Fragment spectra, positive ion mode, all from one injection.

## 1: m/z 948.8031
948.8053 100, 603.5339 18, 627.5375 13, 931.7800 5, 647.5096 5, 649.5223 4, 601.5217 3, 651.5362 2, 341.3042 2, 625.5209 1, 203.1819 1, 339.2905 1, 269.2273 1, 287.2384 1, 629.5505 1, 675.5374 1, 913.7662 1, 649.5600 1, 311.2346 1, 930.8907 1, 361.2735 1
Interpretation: Composition C61H106NO6+; not identified further. Likely class: Glycerolipids. RT = 10.4 min.
Peak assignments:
- 948.8053 C61H106NO6+ (precursor)
- 931.7800 C61H103O6+ (NH3 lost)
- 651.5362 C43H71O4+
- 649.5223 C43H69O4+
- 647.5096 C39H69NO6+•
- 629.5505 C41H73O4+
- 625.5209 C41H69O4+
- 603.5339 C39H71O4+
- 341.3042 C21H41O3+
- 339.2905 C21H39O3+
- 287.2384 C20H31O+
- 269.2273 C20H29+

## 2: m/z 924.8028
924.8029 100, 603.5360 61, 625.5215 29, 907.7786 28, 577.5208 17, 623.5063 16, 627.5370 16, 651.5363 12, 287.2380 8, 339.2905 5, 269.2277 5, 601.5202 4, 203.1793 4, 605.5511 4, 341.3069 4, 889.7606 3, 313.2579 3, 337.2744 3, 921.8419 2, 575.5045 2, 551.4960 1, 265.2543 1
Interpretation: triacylglycerol; TG 56:6; C59H102O6; [M+NH4]+. RT = 10.4 min.
Peak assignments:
- 924.8029 C59H106NO6+ (precursor)
- 907.7786 C59H103O6+ (NH3 lost)
- 889.7606 C59H101O5+ (H2O + NH3 lost)
- 651.5363 C43H71O4+
- 627.5370 C41H71O4+
- 625.5215 C41H69O4+
- 623.5063 C41H67O4+
- 605.5511 C39H73O4+
- 603.5360 C39H71O4+
- 601.5202 C39H69O4+
- 577.5208 C37H69O4+
- 341.3069 C21H41O3+
- 339.2905 C21H39O3+
- 337.2744 C21H37O3+
- 287.2380 C20H31O+
- 269.2277 C20H29+
- 203.1793 C15H23+

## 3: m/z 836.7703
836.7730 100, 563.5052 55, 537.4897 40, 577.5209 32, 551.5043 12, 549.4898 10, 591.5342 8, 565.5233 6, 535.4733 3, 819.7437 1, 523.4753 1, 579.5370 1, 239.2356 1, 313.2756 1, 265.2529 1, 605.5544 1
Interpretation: Lipid: TG 49:1 (C52H98O6, [M+NH4]+). RT = 10.5 min.
Peak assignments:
- 836.7730 C52H102NO6+ (precursor)
- 591.5342 C38H71O4+
- 577.5209 C37H69O4+
- 563.5052 C36H67O4+
- 551.5043 C35H67O4+
- 549.4898 C35H65O4+
- 537.4897 C34H65O4+
- 535.4733 C34H63O4+

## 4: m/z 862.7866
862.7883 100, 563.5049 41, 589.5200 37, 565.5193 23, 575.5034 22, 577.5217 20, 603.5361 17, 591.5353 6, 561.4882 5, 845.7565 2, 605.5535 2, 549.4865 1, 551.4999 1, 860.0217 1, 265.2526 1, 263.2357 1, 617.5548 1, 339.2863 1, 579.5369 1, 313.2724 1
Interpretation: Level 3: TG 51:2 | C54H100O6 | [M+NH4]+. Sum composition; the individual chains are not resolved. RT = 10.5 min.
Peak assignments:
- 862.7883 C54H104NO6+ (precursor)
- 845.7565 C54H101O6+ (NH3 lost)
- 605.5535 C39H73O4+
- 603.5361 C39H71O4+
- 591.5353 C38H71O4+
- 589.5200 C38H69O4+
- 577.5217 C37H69O4+
- 575.5034 C37H67O4+
- 565.5193 C36H69O4+
- 563.5049 C36H67O4+
- 561.4882 C36H65O4+

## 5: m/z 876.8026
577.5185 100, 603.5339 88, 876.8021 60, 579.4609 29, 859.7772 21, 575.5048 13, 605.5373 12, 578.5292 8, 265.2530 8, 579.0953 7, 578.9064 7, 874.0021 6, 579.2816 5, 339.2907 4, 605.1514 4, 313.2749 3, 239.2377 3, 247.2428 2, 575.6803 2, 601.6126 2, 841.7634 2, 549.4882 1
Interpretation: [M+NH4]+ of TG 52:2, C55H102O6 (rule-based lipid annotation). Only the total of carbons and double bonds is known. RT = 10.5 min.
Peak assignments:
- 876.8021 C55H106NO6+ (precursor)
- 859.7772 C55H103O6+ (NH3 lost)
- 605.5373 C38H71NO4+•
- 603.5339 C39H71O4+
- 579.4609 C35H63O6+
- 577.5185 C37H69O4+
- 575.5048 C37H67O4+
- 339.2907 C21H39O3+
- 265.2530 C18H33O+

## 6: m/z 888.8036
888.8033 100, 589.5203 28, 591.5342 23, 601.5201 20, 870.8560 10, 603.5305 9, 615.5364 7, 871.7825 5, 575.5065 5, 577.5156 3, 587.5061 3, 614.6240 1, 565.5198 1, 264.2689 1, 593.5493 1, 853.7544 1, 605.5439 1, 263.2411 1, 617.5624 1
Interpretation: [M+NH4]+ of TG 53:3, C56H102O6 (rule-based lipid annotation). Only the total of carbons and double bonds is known. RT = 10.5 min.
Peak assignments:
- 888.8033 C56H106NO6+ (precursor)
- 615.5364 C40H71O4+
- 614.6240 C42H80NO+
- 601.5201 C39H69O4+
- 591.5342 C38H71O4+
- 589.5203 C38H69O4+
- 587.5061 C38H67O4+
- 575.5065 C37H67O4+

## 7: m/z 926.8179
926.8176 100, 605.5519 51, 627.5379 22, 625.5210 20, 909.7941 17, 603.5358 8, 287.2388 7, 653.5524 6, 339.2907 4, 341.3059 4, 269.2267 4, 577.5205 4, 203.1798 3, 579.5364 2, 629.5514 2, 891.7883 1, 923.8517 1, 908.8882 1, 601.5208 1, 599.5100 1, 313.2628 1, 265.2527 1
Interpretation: triacylglycerol; TG 56:5; C59H104O6; [M+NH4]+. RT = 10.6 min.
Peak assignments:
- 926.8176 C59H108NO6+ (precursor)
- 909.7941 C59H105O6+ (NH3 lost)
- 653.5524 C43H73O4+
- 627.5379 C41H71O4+
- 625.5210 C41H69O4+
- 605.5519 C39H73O4+
- 603.5358 C39H71O4+
- 579.5364 C37H71O4+
- 577.5205 C37H69O4+
- 341.3059 C21H41O3+
- 339.2907 C21H39O3+
- 269.2267 C20H29+
- 203.1798 C15H23+

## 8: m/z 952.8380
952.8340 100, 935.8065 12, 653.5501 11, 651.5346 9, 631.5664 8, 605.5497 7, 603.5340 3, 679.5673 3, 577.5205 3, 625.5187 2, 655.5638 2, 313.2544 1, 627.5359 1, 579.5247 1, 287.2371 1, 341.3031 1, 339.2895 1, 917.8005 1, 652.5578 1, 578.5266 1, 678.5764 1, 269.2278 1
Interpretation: [M+NH4]+ of TG 58:6, C61H106O6 (rule-based lipid annotation). Sum composition; the individual chains are not resolved. RT = 10.6 min.
Peak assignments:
- 952.8340 C61H110NO6+ (precursor)
- 935.8065 C61H107O6+ (NH3 lost)
- 917.8005 C61H105O5+ (H2O + NH3 lost)
- 679.5673 C45H75O4+
- 655.5638 C43H75O4+
- 653.5501 C43H73O4+
- 651.5346 C43H71O4+
- 631.5664 C41H75O4+
- 627.5359 C41H71O4+
- 625.5187 C41H69O4+
- 605.5497 C39H73O4+
- 603.5340 C39H71O4+
- 577.5205 C37H69O4+
- 339.2895 C21H39O3+
- 313.2544 C22H33O+
- 287.2371 C20H31O+
- 269.2278 C20H29+

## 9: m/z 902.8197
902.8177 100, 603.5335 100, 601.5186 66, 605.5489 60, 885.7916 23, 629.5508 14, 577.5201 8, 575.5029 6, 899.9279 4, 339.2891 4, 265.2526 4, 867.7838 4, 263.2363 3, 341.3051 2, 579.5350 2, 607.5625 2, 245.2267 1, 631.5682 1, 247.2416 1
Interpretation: [M+NH4]+ of TG 54:3, C57H104O6 (rule-based lipid annotation). RT = 10.6 min.
Peak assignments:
- 902.8177 C57H108NO6+ (precursor)
- 885.7916 C57H105O6+ (NH3 lost)
- 629.5508 C41H73O4+
- 605.5489 C39H73O4+
- 603.5335 C39H71O4+
- 601.5186 C39H69O4+
- 577.5201 C37H69O4+
- 575.5029 C37H67O4+

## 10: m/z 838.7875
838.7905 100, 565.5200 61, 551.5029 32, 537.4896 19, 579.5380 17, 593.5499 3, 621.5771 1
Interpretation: Level 3: TG 49:0 | C52H100O6 | [M+NH4]+. RT = 10.7 min.
Peak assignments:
- 838.7905 C52H104NO6+ (precursor)
- 593.5499 C38H73O4+
- 579.5380 C37H71O4+
- 565.5200 C36H69O4+
- 551.5029 C35H67O4+
- 537.4896 C34H65O4+

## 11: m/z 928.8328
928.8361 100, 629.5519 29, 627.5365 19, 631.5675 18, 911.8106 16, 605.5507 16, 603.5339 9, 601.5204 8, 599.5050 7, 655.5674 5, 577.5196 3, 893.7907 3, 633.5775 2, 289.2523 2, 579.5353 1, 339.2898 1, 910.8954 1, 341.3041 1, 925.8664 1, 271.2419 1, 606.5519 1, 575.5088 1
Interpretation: triacylglycerol; TG 56:4; C59H106O6; [M+NH4]+. Only the total of carbons and double bonds is known. RT = 10.7 min.
Peak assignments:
- 928.8361 C59H110NO6+ (precursor)
- 911.8106 C59H107O6+ (NH3 lost)
- 655.5674 C43H75O4+
- 631.5675 C41H75O4+
- 629.5519 C41H73O4+
- 627.5365 C41H71O4+
- 605.5507 C39H73O4+
- 603.5339 C39H71O4+
- 601.5204 C39H69O4+
- 599.5050 C39H67O4+
- 579.5353 C37H71O4+
- 577.5196 C37H69O4+
- 289.2523 C20H33O+

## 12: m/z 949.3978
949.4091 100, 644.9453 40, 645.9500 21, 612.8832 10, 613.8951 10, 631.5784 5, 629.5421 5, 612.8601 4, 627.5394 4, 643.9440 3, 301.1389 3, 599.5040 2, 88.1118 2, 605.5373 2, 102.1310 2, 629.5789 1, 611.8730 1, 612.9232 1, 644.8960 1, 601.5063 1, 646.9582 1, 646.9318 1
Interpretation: Unknown. RT = 10.7 min

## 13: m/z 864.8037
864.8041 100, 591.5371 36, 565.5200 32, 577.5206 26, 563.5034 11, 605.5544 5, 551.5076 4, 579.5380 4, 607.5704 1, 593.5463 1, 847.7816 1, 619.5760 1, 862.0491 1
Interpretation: Level 3: TG 51:1 | C54H102O6 | [M+NH4]+. Sum composition; the individual chains are not resolved. RT = 10.7 min.
Peak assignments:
- 864.8041 C54H106NO6+ (precursor)
- 591.5371 C38H71O4+
- 579.5380 C37H71O4+
- 577.5206 C37H69O4+
- 565.5200 C36H69O4+
- 563.5034 C36H67O4+

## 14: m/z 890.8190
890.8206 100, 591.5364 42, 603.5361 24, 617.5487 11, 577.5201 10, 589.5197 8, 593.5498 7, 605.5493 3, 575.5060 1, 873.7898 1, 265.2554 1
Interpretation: [M+NH4]+ of TG 53:2, C56H104O6 (rule-based lipid annotation). RT = 10.8 min.
Peak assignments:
- 890.8206 C56H108NO6+ (precursor)
- 617.5487 C40H73O4+
- 605.5493 C39H73O4+
- 603.5361 C39H71O4+
- 593.5498 C38H73O4+
- 591.5364 C38H71O4+
- 589.5197 C38H69O4+
- 577.5201 C37H69O4+

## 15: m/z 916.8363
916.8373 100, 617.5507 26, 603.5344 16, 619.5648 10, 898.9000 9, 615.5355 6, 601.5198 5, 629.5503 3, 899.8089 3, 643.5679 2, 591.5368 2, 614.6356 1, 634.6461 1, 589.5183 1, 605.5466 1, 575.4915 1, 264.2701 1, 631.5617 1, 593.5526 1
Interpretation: triacylglycerol; TG 55:3; C58H106O6; [M+NH4]+. RT = 10.8 min.
Peak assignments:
- 916.8373 C58H110NO6+ (precursor)
- 899.8089 C58H107O6+ (NH3 lost)
- 643.5679 C42H75O4+
- 629.5503 C41H73O4+
- 619.5648 C40H75O4+
- 617.5507 C40H73O4+
- 615.5355 C40H71O4+
- 603.5344 C39H71O4+
- 601.5198 C39H69O4+
- 591.5368 C38H71O4+
- 589.5183 C38H69O4+
- 264.2701 C18H34N+

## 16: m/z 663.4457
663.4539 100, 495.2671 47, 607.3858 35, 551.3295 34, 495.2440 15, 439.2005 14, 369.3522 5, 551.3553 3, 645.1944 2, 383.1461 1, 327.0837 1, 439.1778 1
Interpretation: No confident match or formula. RT = 10.8 min

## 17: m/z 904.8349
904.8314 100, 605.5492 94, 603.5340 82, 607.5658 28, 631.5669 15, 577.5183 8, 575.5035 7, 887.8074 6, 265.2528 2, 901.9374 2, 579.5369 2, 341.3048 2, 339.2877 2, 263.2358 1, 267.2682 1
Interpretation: Level 3: TG 54:2 | C57H106O6 | [M+NH4]+. Only the total of carbons and double bonds is known. RT = 10.8 min.
Peak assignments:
- 904.8314 C57H110NO6+ (precursor)
- 887.8074 C57H107O6+ (NH3 lost)
- 631.5669 C41H75O4+
- 607.5658 C39H75O4+
- 605.5492 C39H73O4+
- 603.5340 C39H71O4+
- 577.5183 C37H69O4+
- 575.5035 C37H67O4+

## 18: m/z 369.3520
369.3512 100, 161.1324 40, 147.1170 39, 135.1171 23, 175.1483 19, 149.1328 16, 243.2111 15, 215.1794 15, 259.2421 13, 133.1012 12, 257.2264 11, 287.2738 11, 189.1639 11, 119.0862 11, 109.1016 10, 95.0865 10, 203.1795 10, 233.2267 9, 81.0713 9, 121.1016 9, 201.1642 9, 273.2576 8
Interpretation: Composition C27H45+; not identified further. Likely class: Steroids and steroid derivatives. RT = 10.9 min.
Peak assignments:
- 369.3512 C27H45+ (precursor)
- 287.2738 C21H35+ (C6H10 lost)
- 273.2576 C20H33+ (C7H12 lost)
- 259.2421 C19H31+
- 257.2264 C19H29+
- 243.2111 C18H27+
- 233.2267 C17H29+
- 215.1794 C16H23+
- 203.1795 C15H23+
- 201.1642 C15H21+
- 189.1639 C14H21+
- 175.1483 C13H19+
- 161.1324 C12H17+
- 149.1328 C11H17+
- 147.1170 C11H15+
- 135.1171 C10H15+
- 133.1012 C10H13+
- 121.1016 C9H13+
- 119.0862 C9H11+
- 109.1016 C8H13+
- 95.0865 C7H11+

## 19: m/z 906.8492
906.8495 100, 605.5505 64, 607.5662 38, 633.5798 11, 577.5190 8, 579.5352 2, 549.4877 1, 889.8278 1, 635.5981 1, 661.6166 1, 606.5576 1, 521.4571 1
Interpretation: triacylglycerol; TG 54:1; C57H108O6; [M+NH4]+. RT = 11.1 min.
Peak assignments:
- 906.8495 C57H112NO6+ (precursor)
- 633.5798 C41H77O4+
- 607.5662 C39H75O4+
- 605.5505 C39H73O4+
- 577.5190 C37H69O4+

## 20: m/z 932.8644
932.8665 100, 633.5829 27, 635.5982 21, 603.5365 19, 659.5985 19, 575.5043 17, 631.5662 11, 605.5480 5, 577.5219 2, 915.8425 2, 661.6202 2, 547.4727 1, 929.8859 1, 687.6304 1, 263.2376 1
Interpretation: Level 3: TG 56:2 | C59H110O6 | [M+NH4]+. Only the total of carbons and double bonds is known. RT = 11.1 min.
Peak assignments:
- 932.8665 C59H114NO6+ (precursor)
- 915.8425 C59H111O6+ (NH3 lost)
- 659.5985 C43H79O4+
- 635.5982 C41H79O4+
- 633.5829 C41H77O4+
- 631.5662 C41H75O4+
- 605.5480 C39H73O4+
- 603.5365 C39H71O4+
- 577.5219 C37H69O4+
- 575.5043 C37H67O4+

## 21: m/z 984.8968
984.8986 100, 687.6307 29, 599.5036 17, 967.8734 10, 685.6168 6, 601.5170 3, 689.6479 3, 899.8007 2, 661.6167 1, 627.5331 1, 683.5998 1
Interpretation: Level 3: TG 60:4 | C63H114O6 | [M+NH4]+. Sum composition; the individual chains are not resolved. RT = 11.1 min.
Peak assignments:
- 984.8986 C63H118NO6+ (precursor)
- 967.8734 C63H115O6+ (NH3 lost)
- 689.6479 C45H85O4+
- 687.6307 C45H83O4+
- 685.6168 C45H81O4+
- 601.5170 C39H69O4+
- 599.5036 C39H67O4+

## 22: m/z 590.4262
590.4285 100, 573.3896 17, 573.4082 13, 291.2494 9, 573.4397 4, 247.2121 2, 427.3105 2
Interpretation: No confident match or formula. RT = 11.1 min

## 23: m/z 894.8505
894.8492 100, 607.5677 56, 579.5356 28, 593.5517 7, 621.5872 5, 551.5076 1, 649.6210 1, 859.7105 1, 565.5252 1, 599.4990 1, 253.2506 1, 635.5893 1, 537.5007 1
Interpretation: triacylglycerol; TG 53:0; C56H108O6; [M+NH4]+. Only the total of carbons and double bonds is known. RT = 11.2 min.
Peak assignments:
- 894.8492 C56H112NO6+ (precursor)
- 607.5677 C39H75O4+
- 593.5517 C38H73O4+
- 579.5356 C37H71O4+

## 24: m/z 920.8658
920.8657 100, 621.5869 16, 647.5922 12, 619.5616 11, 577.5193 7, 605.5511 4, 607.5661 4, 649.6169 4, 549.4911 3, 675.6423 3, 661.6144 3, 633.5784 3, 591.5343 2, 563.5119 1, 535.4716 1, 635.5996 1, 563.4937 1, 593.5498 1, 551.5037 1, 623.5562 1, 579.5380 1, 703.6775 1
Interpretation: triacylglycerol; TG 55:1; C58H110O6; [M+NH4]+. RT = 11.2 min.
Peak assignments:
- 920.8657 C58H114NO6+ (precursor)
- 661.6144 C43H81O4+
- 635.5996 C41H79O4+
- 607.5661 C39H75O4+
- 605.5511 C39H73O4+
- 593.5498 C38H73O4+
- 591.5343 C38H71O4+
- 577.5193 C37H69O4+
- 551.5037 C35H67O4+
- 535.4716 C34H63O4+

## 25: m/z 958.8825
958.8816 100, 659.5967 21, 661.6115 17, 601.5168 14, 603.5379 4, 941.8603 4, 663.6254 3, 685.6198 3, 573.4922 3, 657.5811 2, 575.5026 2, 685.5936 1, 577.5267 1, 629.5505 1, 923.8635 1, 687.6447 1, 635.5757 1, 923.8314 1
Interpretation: Level 3: TG 58:3 | C61H112O6 | [M+NH4]+. RT = 11.2 min.
Peak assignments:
- 958.8816 C61H116NO6+ (precursor)
- 661.6115 C43H81O4+
- 659.5967 C43H79O4+
- 657.5811 C43H77O4+
- 629.5505 C41H73O4+
- 603.5379 C39H71O4+
- 601.5168 C39H69O4+
- 575.5026 C37H67O4+

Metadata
Run type: pooled QC
Dataset: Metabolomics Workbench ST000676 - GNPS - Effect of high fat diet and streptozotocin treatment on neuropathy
